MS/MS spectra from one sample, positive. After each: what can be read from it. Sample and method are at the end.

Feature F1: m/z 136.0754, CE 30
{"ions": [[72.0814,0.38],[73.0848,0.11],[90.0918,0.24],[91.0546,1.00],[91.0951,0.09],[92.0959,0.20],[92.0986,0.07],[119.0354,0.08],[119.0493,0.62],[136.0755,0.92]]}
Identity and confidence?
The ion is C8H10NO+. May be an in-source fragment. Elutes at 9.4 min.
Fragment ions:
  91.0546 C7H7+ (loss of CH3NO)
  119.0493 C8H7O+ (loss of NH3)
  136.0755 C8H10NO+ precursor

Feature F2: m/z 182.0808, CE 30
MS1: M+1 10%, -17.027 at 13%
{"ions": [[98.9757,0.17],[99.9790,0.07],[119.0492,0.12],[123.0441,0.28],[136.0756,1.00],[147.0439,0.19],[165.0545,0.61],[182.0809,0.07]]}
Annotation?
Putatively Tyrosine (C9H11NO3, [M+H]+): Oc1ccc(CC(N)C(=O)O)cc1 Regioisomers cannot be ruled out by MS2. (Organic acids and derivatives / Carboxylic acids and derivatives). Elutes at 9.4 min.
Fragment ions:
  119.0492 C8H7O+ (loss of CH5NO2)
  123.0441 C7H7O2+ (loss of C2H5NO)
  136.0756 C8H10NO+ (loss of CH2O2)
  147.0439 C9H7O2+ (loss of H2O + NH3)
  165.0545 C9H9O3+ (loss of NH3)
  182.0809 C9H12NO3+ precursor

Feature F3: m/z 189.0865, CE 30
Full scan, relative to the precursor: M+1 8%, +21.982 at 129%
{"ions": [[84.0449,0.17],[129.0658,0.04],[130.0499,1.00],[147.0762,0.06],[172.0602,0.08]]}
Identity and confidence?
[M+H]+ of Aceglutamide (C7H12N2O4); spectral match. CC(O)=NC(CCC(=N)O)C(=O)O. Elutes at 9.5 min.
Fragment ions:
  84.0449 C4H6NO+ (loss of C3H7NO3)
  129.0658 C5H9N2O2+ (loss of C2H4O2)
  130.0499 C5H8NO3+ (loss of C2H5NO)
  147.0762 C5H11N2O3+ (loss of C2H2O)
  172.0602 C7H10NO4+ (loss of NH3)

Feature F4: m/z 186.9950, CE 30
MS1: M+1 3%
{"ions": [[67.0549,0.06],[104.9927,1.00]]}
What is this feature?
Not annotated. Elutes at 9.5 min.

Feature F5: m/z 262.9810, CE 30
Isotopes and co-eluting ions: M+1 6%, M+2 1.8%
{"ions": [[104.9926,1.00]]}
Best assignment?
Not annotated. Elutes at 9.6 min.

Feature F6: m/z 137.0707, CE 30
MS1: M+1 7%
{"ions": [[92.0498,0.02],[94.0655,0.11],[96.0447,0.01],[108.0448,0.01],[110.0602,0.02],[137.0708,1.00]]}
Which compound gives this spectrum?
The ion is C7H9N2O+. Elutes at 9.6 min.
Fragment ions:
  92.0498 C6H6N+ (loss of CH3NO)
  94.0655 C6H8N+ (loss of HNCO)
  96.0447 C5H6NO+ (loss of C2H3N)
  108.0448 C6H6NO+ (loss of CH3N)
  110.0602 C6H8NO+ (loss of HCN)
  137.0708 C7H9N2O+ precursor

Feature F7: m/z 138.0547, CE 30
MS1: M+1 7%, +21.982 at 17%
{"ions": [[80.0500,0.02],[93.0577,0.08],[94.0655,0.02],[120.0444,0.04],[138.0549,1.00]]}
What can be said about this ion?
The ion is C7H8NO2+. Elutes at 9.6 min.
Fragment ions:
  80.0500 C5H6N+ (loss of C2H2O2)
  93.0577 C6H7N+•
  94.0655 C6H8N+ (loss of CO2)
  120.0444 C7H6NO+ (loss of H2O)
  138.0549 C7H8NO2+ precursor

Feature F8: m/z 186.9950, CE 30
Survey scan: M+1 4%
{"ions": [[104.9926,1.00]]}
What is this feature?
Unknown. Elutes at 9.6 min.

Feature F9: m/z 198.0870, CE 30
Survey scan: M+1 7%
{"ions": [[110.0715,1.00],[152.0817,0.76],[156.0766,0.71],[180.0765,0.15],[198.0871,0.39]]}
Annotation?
C8H11N3O3, seen as [M+H]+. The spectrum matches N-Acetylhistidine, CC(=O)NC(Cc1cnc[nH]1)C(=O)O (MSI level 2). Regioisomers cannot be ruled out by MS2. Belongs to Organic acids and derivatives / Carboxylic acids and derivatives. Elutes at 9.7 min.
Fragment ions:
  110.0715 C5H8N3+ histidine immonium
  152.0817 C7H10N3O+ (loss of CH2O2)
  156.0766 C6H10N3O2+ (loss of C2H2O)
  180.0765 C8H10N3O2+ (loss of H2O)
  198.0871 C8H12N3O3+ precursor

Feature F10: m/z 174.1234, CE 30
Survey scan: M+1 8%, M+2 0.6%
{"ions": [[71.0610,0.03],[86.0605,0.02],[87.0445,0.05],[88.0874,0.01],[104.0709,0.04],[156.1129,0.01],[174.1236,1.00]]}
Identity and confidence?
Likely formula C7H15N3O2 ([M+H]+, ion C7H16N3O2+). Elutes at 9.7 min.
Fragment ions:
  71.0610 C3H7N2+ (loss of C4H9NO2)
  86.0605 C4H8NO+ (loss of C3H8N2O)
  87.0445 C4H7O2+ (loss of C3H9N3)
  88.0874 C3H10N3+ (loss of C4H6O2)
  104.0709 C4H10NO2+ (loss of C3H6N2)
  156.1129 C7H14N3O+ (loss of H2O)
  174.1236 C7H16N3O2+ precursor
Structure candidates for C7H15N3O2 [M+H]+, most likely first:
  14% 4-[[amino(dimethylamino)methylidene]amino]butanoic acid, CN(C)C(N)=NCCCC(=O)O
  86% none of these

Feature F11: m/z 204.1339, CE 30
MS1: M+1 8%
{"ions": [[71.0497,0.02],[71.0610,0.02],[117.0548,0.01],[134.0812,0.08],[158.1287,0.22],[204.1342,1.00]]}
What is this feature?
Likely formula C8H17N3O3 ([M+H]+, ion C8H18N3O3+). Elutes at 9.7 min.
Fragment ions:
  71.0497 C4H7O+ (loss of C4H11N3O2)
  71.0610 C3H7N2+ (loss of C5H11NO3)
  117.0548 C5H9O3+ (loss of C3H9N3)
  134.0812 C5H12NO3+ (loss of C3H6N2)
  158.1287 C7H16N3O+ (loss of CH2O2)
  204.1342 C8H18N3O3+ precursor
Structure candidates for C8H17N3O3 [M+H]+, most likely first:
  22% CN=C(NC)NCCCC(O)C(=O)O (in silico)
  78% none of these

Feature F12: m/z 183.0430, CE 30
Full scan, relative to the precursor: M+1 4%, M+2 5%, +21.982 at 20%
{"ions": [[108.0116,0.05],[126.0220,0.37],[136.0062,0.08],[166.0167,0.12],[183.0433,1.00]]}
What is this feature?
Likely formula C4H10N2O4S ([M+H]+, ion C4H11N2O4S+). Elutes at 9.8 min.
Fragment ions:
  108.0116 C2H6NO2S+ (loss of C2H5NO2)
  126.0220 C2H8NO3S+ (loss of C2H3NO)
  136.0062 C3H6NO3S+ (loss of CH5NO)
  166.0167 C4H8NO4S+ (loss of NH3)
  183.0433 C4H11N2O4S+ precursor
Structure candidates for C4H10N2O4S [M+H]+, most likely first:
  46% 2-[(2-aminoacetyl)amino]ethanesulfonic acid, NCC(=O)NCCS(=O)(=O)O
  54% none of these

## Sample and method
Organism or sample type: Mus musculus
MS platform: Thermo Q Exactive HF-X Orbitrap
Genotype: wild type
Method: HILIC positive mode
Treatment: fed (control)
Material: Liver
Extract: acetonitrile/methanol/water 4/4/2
Title: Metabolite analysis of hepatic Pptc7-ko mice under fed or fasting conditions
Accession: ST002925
